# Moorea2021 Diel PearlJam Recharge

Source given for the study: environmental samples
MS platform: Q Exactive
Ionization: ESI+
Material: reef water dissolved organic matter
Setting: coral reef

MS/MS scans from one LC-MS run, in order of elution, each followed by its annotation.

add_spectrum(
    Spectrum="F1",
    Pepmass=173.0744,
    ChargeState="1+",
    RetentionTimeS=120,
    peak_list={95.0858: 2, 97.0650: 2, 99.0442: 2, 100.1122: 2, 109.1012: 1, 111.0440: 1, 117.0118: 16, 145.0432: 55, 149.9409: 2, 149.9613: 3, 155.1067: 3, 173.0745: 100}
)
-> Ion C7H13N2OS+, likely [M+H]+ of C7H12N2OS; structure open. Confidence 0.92.
Assigned peaks: 173.0745 C7H13N2OS+ (precursor); 145.0432 C5H9N2OS+; 117.0118 C3H5N2OS+; 97.0650 C6H9O+

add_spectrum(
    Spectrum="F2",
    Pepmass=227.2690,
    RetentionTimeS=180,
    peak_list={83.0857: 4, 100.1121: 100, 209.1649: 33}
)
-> No annotation.

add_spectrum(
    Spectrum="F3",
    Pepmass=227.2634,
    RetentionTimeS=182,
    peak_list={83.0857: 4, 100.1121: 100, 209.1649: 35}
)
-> No confident match or formula.

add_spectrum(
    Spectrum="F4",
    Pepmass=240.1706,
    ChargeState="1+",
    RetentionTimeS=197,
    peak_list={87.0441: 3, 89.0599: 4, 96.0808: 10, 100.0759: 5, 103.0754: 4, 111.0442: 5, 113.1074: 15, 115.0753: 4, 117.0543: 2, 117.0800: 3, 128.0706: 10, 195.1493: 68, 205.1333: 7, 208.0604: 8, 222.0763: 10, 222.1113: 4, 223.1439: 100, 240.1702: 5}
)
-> Ion formula C12H22N3O2+; adduct and structure open. Confidence 1.00.
Possible structures for C12H21N3O2 [M+H]+ (probability): N#CCCCCCNC(=O)CCCCC(N)=O (in silico), p=15%; not listed, p=85%
Assigned peaks: 240.1702 C12H22N3O2+ (precursor); 223.1439 C12H19N2O2+; 205.1333 C12H17N2O+; 195.1493 C11H19N2O+; 128.0706 C6H10NO2+; 113.1074 C6H13N2+; 111.0442 C6H7O2+; 103.0754 C5H11O2+; 100.0759 C5H10NO+; 96.0808 C6H10N+

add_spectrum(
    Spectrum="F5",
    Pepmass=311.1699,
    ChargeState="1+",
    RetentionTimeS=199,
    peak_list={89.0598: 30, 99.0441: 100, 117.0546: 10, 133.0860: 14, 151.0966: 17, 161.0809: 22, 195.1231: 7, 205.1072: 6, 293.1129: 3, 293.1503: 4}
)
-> Ion C13H27O8+, likely [M+H]+ of C13H26O8; structure open. Confidence 0.98.
Assigned peaks: 205.1072 C9H17O5+; 195.1231 C8H19O5+; 161.0809 C7H13O4+; 151.0966 C6H15O4+; 133.0860 C6H13O3+; 117.0546 C5H9O3+; 99.0441 C5H7O2+; 89.0598 C4H9O2+
